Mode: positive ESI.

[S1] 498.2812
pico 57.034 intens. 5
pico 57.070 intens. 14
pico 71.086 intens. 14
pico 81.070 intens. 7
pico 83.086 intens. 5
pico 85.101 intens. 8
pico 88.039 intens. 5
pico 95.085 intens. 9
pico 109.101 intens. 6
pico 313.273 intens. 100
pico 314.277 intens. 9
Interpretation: Composition C22H45NO9P+; not identified further. Class: Glycerophospholipids. Confidence 1.00. Retention 359 s.
Peaks:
  57.034: C3H5O+
  57.070: C4H9+
  71.086: C5H11+
  81.070: C6H9+
  83.086: C6H11+
  85.101: C6H13+
  88.039: C3H6NO2+
  95.085: C7H11+
  109.101: C8H13+
  313.273: C19H37O3+

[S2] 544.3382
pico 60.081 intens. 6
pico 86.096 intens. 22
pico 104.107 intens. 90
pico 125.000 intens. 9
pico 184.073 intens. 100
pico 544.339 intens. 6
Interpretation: [M+H]+ of LPC 20:4, C28H50NO7P (rule-based lipid annotation). Retention 361 s.
Peaks:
  60.081: C3H10N+
  86.096: C5H12N+
  104.107: C5H14NO+
  125.000: C2H6O4P+
  184.073: C5H15NO4P+
  544.339: precursor

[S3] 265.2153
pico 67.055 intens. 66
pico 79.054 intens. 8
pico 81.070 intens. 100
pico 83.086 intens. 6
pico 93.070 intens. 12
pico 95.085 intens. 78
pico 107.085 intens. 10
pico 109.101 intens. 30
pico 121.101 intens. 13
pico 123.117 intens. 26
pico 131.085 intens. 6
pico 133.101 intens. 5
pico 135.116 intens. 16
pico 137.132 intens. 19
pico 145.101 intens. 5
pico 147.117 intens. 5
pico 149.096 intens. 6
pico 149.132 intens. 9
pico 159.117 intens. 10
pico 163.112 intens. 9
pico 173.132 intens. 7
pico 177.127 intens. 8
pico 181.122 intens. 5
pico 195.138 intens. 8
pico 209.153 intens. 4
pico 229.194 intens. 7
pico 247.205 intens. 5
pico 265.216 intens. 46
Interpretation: Composition C17H29O2+; not identified further. Confidence 1.00. Retention 362 s.
Peaks:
  67.055: C5H7+
  79.054: C6H7+
  81.070: C6H9+
  83.086: C6H11+
  93.070: C7H9+
  95.085: C7H11+
  107.085: C8H11+
  109.101: C8H13+
  121.101: C9H13+
  123.117: C9H15+
  131.085: C10H11+
  133.101: C10H13+
  135.116: C10H15+
  137.132: C10H17+
  145.101: C11H13+
  147.117: C11H15+
  149.096: C10H13O+
  149.132: C11H17+
  163.112: C11H15O+
  177.127: C12H17O+ (C5H12O lost)
  181.122: C11H17O2+ (C6H12 lost)
  195.138: C12H19O2+ (C5H10 lost)
  209.153: C13H21O2+ (C4H8 lost)
  229.194: C17H25+ (2 H2O lost)
  247.205: C17H27O+ (H2O lost)
  265.216: precursor

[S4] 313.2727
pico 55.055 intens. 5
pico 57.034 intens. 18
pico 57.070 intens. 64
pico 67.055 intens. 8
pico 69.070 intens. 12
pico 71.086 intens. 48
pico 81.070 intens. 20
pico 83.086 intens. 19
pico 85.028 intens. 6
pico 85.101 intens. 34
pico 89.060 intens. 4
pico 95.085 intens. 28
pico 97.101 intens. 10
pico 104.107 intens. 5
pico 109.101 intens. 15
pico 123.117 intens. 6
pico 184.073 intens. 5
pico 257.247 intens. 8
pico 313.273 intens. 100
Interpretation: Composition C19H37O3+; not identified further. Class: Glycerolipids. May be an in-source fragment. Confidence 1.00. Retention 363 s.
Peaks:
  55.055: C4H7+
  57.034: C3H5O+
  57.070: C4H9+
  67.055: C5H7+
  69.070: C5H9+
  71.086: C5H11+
  81.070: C6H9+
  83.086: C6H11+
  85.028: C4H5O2+
  85.101: C6H13+
  95.085: C7H11+
  97.101: C7H13+
  109.101: C8H13+
  123.117: C9H15+
  257.247: C16H33O2+ (C3H4O lost)
  313.273: precursor

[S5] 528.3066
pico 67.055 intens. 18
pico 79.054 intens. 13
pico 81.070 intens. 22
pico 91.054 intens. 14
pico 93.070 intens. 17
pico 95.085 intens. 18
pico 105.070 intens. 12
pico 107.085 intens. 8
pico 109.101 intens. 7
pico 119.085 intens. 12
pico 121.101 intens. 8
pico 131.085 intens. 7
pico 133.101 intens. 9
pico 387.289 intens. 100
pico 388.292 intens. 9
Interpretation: LPE 22:5, C27H46NO7P, [M+H]+; lysophosphatidylethanolamine by its class-specific fragments. Retention 364 s.
Peaks:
  67.055: C5H7+
  79.054: C6H7+
  81.070: C6H9+
  91.054: C7H7+
  93.070: C7H9+
  95.085: C7H11+
  105.070: C8H9+
  107.085: C8H11+
  109.101: C8H13+
  119.085: C9H11+
  121.101: C9H13+
  131.085: C10H11+
  133.101: C10H13+
  387.289: C25H39O3+

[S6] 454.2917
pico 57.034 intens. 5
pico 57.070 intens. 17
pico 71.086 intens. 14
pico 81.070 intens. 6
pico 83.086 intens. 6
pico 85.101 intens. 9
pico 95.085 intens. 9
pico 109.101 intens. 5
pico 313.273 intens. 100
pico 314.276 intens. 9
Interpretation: Level 3: LPE 16:0 | C21H44NO7P | [M+H]+. Retention 364 s.
Peaks:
  57.034: C3H5O+
  57.070: C4H9+
  71.086: C5H11+
  81.070: C6H9+
  83.086: C6H11+
  85.101: C6H13+
  95.085: C7H11+
  109.101: C8H13+
  313.273: C19H37O3+

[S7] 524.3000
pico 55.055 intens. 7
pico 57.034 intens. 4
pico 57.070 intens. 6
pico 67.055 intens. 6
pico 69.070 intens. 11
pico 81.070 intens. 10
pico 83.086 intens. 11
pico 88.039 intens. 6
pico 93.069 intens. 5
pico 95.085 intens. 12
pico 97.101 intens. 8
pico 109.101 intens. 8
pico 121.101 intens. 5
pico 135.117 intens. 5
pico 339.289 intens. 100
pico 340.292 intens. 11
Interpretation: Composition C24H47NO9P+; not identified further. Class: Glycerophospholipids. Confidence 1.00. Retention 368 s.
Peaks:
  55.055: C4H7+
  57.034: C3H5O+
  57.070: C4H9+
  67.055: C5H7+
  69.070: C5H9+
  81.070: C6H9+
  83.086: C6H11+
  88.039: C3H6NO2+
  93.069: C7H9+
  95.085: C7H11+
  97.101: C7H13+
  109.101: C8H13+
  121.101: C9H13+
  135.117: C10H15+
  339.289: C21H39O3+

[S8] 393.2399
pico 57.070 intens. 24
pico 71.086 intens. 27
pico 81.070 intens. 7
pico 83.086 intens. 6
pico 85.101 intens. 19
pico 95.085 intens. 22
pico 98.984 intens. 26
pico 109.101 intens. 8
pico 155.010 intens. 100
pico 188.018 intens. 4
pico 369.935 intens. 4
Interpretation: Composition C19H38O6P+; not identified further. Confidence 1.00. Retention 369 s.
Ranked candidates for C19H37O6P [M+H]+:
  CPA(16:0/0:0), CCCCCCCCCCCCCCCC(=O)OCC1COP(=O)(O)O1: 0.30
  not listed: 0.70
Peaks:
  57.070: C4H9+
  71.086: C5H11+
  81.070: C6H9+
  83.086: C6H11+
  85.101: C6H13+
  95.085: C7H11+
  98.984: H4O4P+
  109.101: C8H13+
  155.010: C3H8O5P+

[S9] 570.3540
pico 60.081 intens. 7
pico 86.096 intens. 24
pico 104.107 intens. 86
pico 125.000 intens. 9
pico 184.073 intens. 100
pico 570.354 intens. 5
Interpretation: LPC 22:5, C30H52NO7P, [M+H]+; lysophosphatidylcholine by its class-specific fragments. Retention 370 s.
Peaks:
  60.081: C3H10N+
  86.096: C5H12N+
  104.107: C5H14NO+
  125.000: C2H6O4P+
  184.073: C5H15NO4P+
  570.354: precursor

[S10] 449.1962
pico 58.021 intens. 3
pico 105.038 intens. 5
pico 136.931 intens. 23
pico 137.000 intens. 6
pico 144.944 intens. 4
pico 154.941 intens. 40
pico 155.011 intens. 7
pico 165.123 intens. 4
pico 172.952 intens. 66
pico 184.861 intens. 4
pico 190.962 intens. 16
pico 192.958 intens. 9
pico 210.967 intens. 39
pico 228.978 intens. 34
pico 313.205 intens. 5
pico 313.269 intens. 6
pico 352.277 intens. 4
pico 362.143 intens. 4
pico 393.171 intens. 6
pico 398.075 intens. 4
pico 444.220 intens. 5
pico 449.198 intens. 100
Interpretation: Unassigned. Retention 371 s.

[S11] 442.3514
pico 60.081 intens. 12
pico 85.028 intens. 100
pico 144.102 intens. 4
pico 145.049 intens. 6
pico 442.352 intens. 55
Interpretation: Lipid: CAR 18:1;O (C25H47NO5, [M+H]+). The places of the oxygens and of any double bond are not determined. Retention 372 s.
Peaks:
  60.081: C3H10N+
  85.028: C4H5O2+
  144.102: C7H14NO2+
  145.049: C6H9O4+
  442.352: precursor

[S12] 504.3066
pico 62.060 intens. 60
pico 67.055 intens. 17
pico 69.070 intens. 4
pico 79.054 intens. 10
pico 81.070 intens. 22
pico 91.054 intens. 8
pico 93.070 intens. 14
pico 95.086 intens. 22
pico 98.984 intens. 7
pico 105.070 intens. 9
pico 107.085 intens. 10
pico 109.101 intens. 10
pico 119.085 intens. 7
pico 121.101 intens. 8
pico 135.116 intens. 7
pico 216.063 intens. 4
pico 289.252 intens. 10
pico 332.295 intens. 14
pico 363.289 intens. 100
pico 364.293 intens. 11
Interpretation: [M+H]+ of LPE 20:3, C25H46NO7P (rule-based lipid annotation). The chain is known only by its carbons and double bonds. Retention 372 s.
Peaks:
  62.060: C2H8NO+
  67.055: C5H7+
  69.070: C5H9+
  79.054: C6H7+
  81.070: C6H9+
  91.054: C7H7+
  93.070: C7H9+
  95.086: C7H11+
  98.984: H4O4P+
  105.070: C8H9+
  107.085: C8H11+
  109.101: C8H13+
  119.085: C9H11+
  121.101: C9H13+
  135.116: C10H15+
  216.063: C5H15NO6P+
  289.252: C20H33O+
  332.295: C22H38NO+
  363.289: C23H39O3+

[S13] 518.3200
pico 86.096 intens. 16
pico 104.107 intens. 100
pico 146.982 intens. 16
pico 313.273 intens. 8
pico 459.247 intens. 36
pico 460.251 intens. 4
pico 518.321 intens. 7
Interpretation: Lipid LPC 16:0 (C24H50NO7P, [M+Na]+), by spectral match. Class: lysophosphatidylcholine. Retention 373 s.
Peaks:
  86.096: C5H12N+
  104.107: C5H14NO+
  146.982: C2H5NaO4P+
  313.273: C19H37O3+
  459.247: C21H41NaO7P+ (C3H9N lost)
  518.321: precursor

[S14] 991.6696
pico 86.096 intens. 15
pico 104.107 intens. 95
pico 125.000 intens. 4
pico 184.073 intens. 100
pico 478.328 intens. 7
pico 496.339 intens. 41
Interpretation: Composition C48H101N2O14P2+; not identified further. Class: Glycerophospholipids. Confidence 0.98. Retention 374 s.
Peaks:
  86.096: C5H12N+
  104.107: C5H14NO+
  125.000: C2H6O4P+
  184.073: C5H15NO4P+
  478.328: C24H49NO6P+
  496.339: C24H51NO7P+

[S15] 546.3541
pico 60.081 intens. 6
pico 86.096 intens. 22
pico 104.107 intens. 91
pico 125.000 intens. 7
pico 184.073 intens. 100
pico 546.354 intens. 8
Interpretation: Fragments are those of a lysophosphatidylcholine. Mass fits LPC 20:3, C28H52NO7P, as [M+H]+. The chain is known only by its carbons and double bonds. Retention 374 s.
Peaks:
  60.081: C3H10N+
  86.096: C5H12N+
  104.107: C5H14NO+
  125.000: C2H6O4P+
  184.073: C5H15NO4P+
  546.354: precursor

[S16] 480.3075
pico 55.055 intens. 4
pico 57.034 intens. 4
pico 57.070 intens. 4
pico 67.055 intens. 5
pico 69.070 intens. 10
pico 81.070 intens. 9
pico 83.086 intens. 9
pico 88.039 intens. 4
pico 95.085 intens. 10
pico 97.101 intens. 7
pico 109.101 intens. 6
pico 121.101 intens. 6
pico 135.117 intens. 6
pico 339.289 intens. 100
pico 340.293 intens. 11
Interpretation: lysophosphatidylethanolamine; LPE 18:1; C23H46NO7P; [M+H]+. Retention 375 s.
Peaks:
  55.055: C4H7+
  57.034: C3H5O+
  57.070: C4H9+
  67.055: C5H7+
  69.070: C5H9+
  81.070: C6H9+
  83.086: C6H11+
  88.039: C3H6NO2+
  95.085: C7H11+
  97.101: C7H13+
  109.101: C8H13+
  121.101: C9H13+
  135.117: C10H15+
  339.289: C21H39O3+

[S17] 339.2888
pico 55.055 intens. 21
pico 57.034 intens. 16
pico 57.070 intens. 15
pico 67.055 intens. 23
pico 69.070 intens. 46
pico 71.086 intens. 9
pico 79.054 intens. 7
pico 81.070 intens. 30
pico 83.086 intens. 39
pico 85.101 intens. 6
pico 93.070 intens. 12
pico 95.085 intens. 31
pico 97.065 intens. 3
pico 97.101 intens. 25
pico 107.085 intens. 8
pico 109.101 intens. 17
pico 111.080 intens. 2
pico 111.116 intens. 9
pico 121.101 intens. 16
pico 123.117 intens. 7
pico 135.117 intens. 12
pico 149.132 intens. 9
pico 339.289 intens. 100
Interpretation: Composition C21H39O3+; not identified further. Class: Glycerolipids. Confidence 1.00. Retention 375 s.
Peaks:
  55.055: C4H7+
  57.034: C3H5O+
  57.070: C4H9+
  67.055: C5H7+
  69.070: C5H9+
  71.086: C5H11+
  79.054: C6H7+
  81.070: C6H9+
  83.086: C6H11+
  85.101: C6H13+
  93.070: C7H9+
  95.085: C7H11+
  97.065: C6H9O+
  97.101: C7H13+
  107.085: C8H11+
  109.101: C8H13+
  111.080: C7H11O+
  111.116: C8H15+
  121.101: C9H13+
  123.117: C9H15+
  135.117: C10H15+
  149.132: C11H17+
  339.289: precursor

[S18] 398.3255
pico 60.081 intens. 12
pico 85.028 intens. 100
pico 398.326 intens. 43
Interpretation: Composition C23H44NO4+; not identified further. Class: Fatty Acyls. Confidence 1.00. Retention 376 s.
Peaks:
  60.081: C3H10N+
  85.028: C4H5O2+
  398.326: precursor

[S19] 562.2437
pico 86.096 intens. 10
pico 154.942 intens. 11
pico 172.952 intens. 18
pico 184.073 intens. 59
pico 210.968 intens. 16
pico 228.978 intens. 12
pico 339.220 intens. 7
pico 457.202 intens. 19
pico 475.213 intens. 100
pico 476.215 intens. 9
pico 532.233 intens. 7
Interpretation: Unknown. Retention 377 s.

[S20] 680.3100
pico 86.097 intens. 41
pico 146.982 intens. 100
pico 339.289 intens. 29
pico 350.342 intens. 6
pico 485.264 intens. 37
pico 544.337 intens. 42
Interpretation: Unknown. Retention 378 s.

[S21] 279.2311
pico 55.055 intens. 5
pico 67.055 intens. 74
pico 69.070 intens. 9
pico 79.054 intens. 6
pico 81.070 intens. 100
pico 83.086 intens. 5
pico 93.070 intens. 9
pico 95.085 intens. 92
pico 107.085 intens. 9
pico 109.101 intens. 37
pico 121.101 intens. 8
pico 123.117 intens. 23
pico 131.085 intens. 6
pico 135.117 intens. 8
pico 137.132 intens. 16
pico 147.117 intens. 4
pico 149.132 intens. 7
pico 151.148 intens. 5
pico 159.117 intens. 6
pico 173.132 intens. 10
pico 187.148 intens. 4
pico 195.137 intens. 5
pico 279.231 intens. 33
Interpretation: Composition C18H31O2+; not identified further. Class: Fatty Acyls. Confidence 1.00. Retention 379 s.
Peaks:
  55.055: C4H7+
  67.055: C5H7+
  69.070: C5H9+
  79.054: C6H7+
  81.070: C6H9+
  83.086: C6H11+
  93.070: C7H9+
  95.085: C7H11+
  107.085: C8H11+
  109.101: C8H13+
  121.101: C9H13+
  123.117: C9H15+
  131.085: C10H11+
  135.117: C10H15+
  137.132: C10H17+
  147.117: C11H15+
  149.132: C11H17+
  151.148: C11H19+
  195.137: C12H19O2+ (C6H12 lost)
  279.231: precursor

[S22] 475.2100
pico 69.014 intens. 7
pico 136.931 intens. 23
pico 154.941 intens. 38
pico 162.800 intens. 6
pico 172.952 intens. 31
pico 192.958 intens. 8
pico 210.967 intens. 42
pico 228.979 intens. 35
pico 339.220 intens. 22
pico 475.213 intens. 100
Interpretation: Unknown. Retention 380 s.

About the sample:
Organism: Mus musculus
Mass spectrometer: Q Exactive
Study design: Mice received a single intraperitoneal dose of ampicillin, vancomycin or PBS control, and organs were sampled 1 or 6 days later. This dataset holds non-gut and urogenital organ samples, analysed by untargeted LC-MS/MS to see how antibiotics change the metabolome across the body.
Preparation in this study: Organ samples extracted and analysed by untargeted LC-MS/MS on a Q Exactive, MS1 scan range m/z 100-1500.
Sample: sex: female; material: lung
Dataset: ABX 3D Mouse Plates 22-28
